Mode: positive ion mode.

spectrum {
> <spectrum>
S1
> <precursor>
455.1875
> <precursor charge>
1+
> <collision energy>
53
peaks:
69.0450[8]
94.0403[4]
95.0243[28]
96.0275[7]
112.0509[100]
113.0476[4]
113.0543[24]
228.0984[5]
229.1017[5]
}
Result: Ion formula C18H27N6O8+; adduct and structure open. Likely class: Pyrimidine nucleosides. (p = 1.00). tR 8.7 min.
Ranked candidates for C9H13N3O4 [2M+H]+: 30% Deoxycytidine, N=c1ccn(C2CC(O)C(CO)O2)c(O)n1; 24% CC1OC(n2ccc(N)nc2=O)C(O)C1O; 4% CC1OC(n2ccc(N)nc2=O)OC1CO; 3% Pentopyranine-C, N=c1ccn(C2OCC(O)CC2O)c(O)n1; 39% none of these
Annotated peaks: 69.0450 C3H5N2+; 94.0403 C4H4N3+; 95.0243 C4H3N2O+; 112.0509 C4H6N3O+; 228.0984 C9H14N3O4+

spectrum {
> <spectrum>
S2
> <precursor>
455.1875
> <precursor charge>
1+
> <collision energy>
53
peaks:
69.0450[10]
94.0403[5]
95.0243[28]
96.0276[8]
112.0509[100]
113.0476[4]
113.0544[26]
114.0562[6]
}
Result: Ion formula C18H27N6O8+; adduct and structure open. Likely class: Pyrimidine nucleosides. (p = 1.00). tR 8.8 min.
Ranked candidates for C9H13N3O4 [2M+H]+: 30% Deoxycytidine, N=c1ccn(C2CC(O)C(CO)O2)c(O)n1; 24% CC1OC(n2ccc(N)nc2=O)C(O)C1O; 4% CC1OC(n2ccc(N)nc2=O)OC1CO; 3% Pentopyranine-C, N=c1ccn(C2OCC(O)CC2O)c(O)n1; 39% none of these
Annotated peaks: 69.0450 C3H5N2+; 94.0403 C4H4N3+; 95.0243 C4H3N2O+; 112.0509 C4H6N3O+

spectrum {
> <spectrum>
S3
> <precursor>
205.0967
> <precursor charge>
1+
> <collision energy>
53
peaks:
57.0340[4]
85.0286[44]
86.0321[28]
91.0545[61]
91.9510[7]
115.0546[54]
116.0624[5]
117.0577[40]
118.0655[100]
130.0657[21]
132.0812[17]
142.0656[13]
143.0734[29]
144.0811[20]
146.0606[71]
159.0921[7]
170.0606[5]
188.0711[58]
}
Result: Level 2: Tryptophan | C11H12N2O2 | [M+H]+ | NC(Cc1c[nH]c2ccccc12)C(=O)O. Belongs to Indoles and derivatives. tR 8.8 min.
Annotated peaks: 91.0545 C7H7+ loss of C4H6N2O2; 115.0546 C9H7+ loss of C2H6N2O2; 117.0577 C8H7N+•; 118.0655 C8H8N+ loss of C3H5NO2; 130.0657 C9H8N+ indolylmethyl (quinolinium); 132.0812 C9H10N+ loss of C2H3NO2; 142.0656 C10H8N+ loss of CH5NO2; 143.0734 C10H9N+•; 144.0811 C10H10N+ loss of CH3NO2; 146.0606 C9H8NO+ loss of C2H5NO; 159.0921 C10H11N2+ tryptophan immonium; 170.0606 C11H8NO+ loss of H2O + NH3; 188.0711 C11H10NO2+ loss of NH3

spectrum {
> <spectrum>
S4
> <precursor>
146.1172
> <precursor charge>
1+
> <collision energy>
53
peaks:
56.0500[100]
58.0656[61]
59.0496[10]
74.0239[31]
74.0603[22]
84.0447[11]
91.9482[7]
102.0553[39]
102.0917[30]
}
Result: Ion formula C7H16NO2+; adduct and structure open. (p = 0.97). tR 8.8 min.
Annotated peaks: 56.0500 C3H6N+ loss of C4H10O2; 58.0656 C3H8N+ loss of C4H8O2; 59.0496 C3H7O+ loss of C4H9NO; 74.0239 C2H4NO2+ loss of C5H12; 74.0603 C3H8NO+ loss of C4H8O; 84.0447 C4H6NO+ loss of C3H10O; 102.0553 C4H8NO2+ loss of C3H8; 102.0917 C5H12NO+ loss of C2H4O

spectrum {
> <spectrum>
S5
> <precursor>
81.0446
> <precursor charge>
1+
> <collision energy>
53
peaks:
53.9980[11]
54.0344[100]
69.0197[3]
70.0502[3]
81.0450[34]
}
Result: Ion formula C4H5N2+; adduct and structure open. Possibly formed in the source. (p = 0.99). tR 8.9 min.
Annotated peaks: 54.0344 C3H4N+ loss of HCN; 81.0450 C4H5N2+ precursor

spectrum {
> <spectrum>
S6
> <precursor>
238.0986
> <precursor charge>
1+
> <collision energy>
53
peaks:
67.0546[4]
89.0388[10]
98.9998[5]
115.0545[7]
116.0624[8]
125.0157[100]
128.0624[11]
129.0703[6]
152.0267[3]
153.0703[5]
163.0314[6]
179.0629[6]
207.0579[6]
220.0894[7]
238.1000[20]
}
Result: Level 2: Ketamine | C13H16ClNO | [M+H]+ | CNC1(c2ccccc2Cl)CCCCC1=O Regioisomers cannot be ruled out by MS2. tR 8.9 min.
Annotated peaks: 67.0546 C5H7+ loss of C8H10ClNO; 89.0388 C7H5+ loss of C6H12ClNO; 98.9998 C5H4Cl+ loss of C8H13NO; 115.0545 C9H7+ loss of C4H10ClNO; 125.0157 C7H6Cl+ chlorobenzyl; 128.0624 C10H8+•; 129.0703 C10H9+ loss of C3H8ClNO; 152.0267 C8H7ClN+ loss of C5H10O; 163.0314 C10H8Cl+ loss of C3H9NO; 238.1000 C13H17ClNO+ precursor

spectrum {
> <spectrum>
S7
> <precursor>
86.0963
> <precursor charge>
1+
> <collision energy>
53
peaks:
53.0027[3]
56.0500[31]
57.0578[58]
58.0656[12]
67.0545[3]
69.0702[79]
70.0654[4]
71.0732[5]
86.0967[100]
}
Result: Ion formula C5H12N+; adduct and structure open. (p = 1.00). tR 8.9 min.
Annotated peaks: 56.0500 C3H6N+ loss of C2H6; 58.0656 C3H8N+ loss of C2H4; 69.0702 C5H9+ loss of NH3; 70.0654 C4H8N+ loss of CH4; 86.0967 C5H12N+ precursor

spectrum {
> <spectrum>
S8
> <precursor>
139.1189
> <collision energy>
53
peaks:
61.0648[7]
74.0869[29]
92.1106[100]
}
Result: Unknown. tR 8.9 min.

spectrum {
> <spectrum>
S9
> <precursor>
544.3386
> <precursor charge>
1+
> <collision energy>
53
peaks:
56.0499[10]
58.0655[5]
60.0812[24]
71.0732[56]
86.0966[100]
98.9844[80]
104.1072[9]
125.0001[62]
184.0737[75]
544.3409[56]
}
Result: Lipid: LPC 20:4 (C28H50NO7P, [M+H]+). tR 9.0 min.
Annotated peaks: 56.0499 C3H6N+; 58.0655 C3H8N+; 60.0812 C3H10N+; 86.0966 C5H12N+; 98.9844 H4O4P+; 104.1072 C5H14NO+; 125.0001 C2H6O4P+; 184.0737 C5H15NO4P+; 544.3409 C28H51NO7P+ precursor

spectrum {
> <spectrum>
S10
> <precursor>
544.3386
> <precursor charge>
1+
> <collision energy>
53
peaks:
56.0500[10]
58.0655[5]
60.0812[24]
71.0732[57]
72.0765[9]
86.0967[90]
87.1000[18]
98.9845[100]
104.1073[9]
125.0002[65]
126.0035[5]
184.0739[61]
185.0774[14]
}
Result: Lipid: LPC 20:4 (C28H50NO7P, [M+H]+). tR 9.0 min.
Annotated peaks: 56.0500 C3H6N+; 58.0655 C3H8N+; 60.0812 C3H10N+; 86.0967 C5H12N+; 98.9845 H4O4P+; 104.1073 C5H14NO+; 125.0002 C2H6O4P+; 184.0739 C5H15NO4P+

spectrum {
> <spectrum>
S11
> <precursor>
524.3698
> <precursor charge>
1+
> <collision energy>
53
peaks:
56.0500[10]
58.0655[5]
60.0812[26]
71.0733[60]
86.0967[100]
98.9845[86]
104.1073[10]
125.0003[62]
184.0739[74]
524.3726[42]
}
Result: Level 3: LPC 18:0 | C26H54NO7P | [M+H]+. tR 9.0 min.
Annotated peaks: 56.0500 C3H6N+; 58.0655 C3H8N+; 60.0812 C3H10N+; 86.0967 C5H12N+; 98.9845 H4O4P+; 104.1073 C5H14NO+; 125.0003 C2H6O4P+; 184.0739 C5H15NO4P+; 524.3726 C26H55NO7P+ precursor

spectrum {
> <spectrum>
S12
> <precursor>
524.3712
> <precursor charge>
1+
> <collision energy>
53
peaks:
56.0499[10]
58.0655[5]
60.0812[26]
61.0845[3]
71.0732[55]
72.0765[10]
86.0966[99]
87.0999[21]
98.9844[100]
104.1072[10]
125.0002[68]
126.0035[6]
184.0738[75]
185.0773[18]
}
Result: [M+H]+ of LPC 18:0, C26H54NO7P (rule-based lipid annotation). tR 9.1 min.
Annotated peaks: 56.0499 C3H6N+; 58.0655 C3H8N+; 60.0812 C3H10N+; 86.0966 C5H12N+; 98.9844 H4O4P+; 104.1072 C5H14NO+; 125.0002 C2H6O4P+; 184.0738 C5H15NO4P+

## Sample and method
Species: Rattus norvegicus
Instrument: Thermo Q Exactive Orbitrap
Preparation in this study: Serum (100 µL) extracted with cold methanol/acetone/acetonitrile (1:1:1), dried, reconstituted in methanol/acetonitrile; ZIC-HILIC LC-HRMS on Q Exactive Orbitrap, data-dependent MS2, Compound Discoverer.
Material: serum
Health: control (group housed)
Time: 3 weeks treatment
Treatment: fluoxetine
Dose: 15 mg/kg/day
Title: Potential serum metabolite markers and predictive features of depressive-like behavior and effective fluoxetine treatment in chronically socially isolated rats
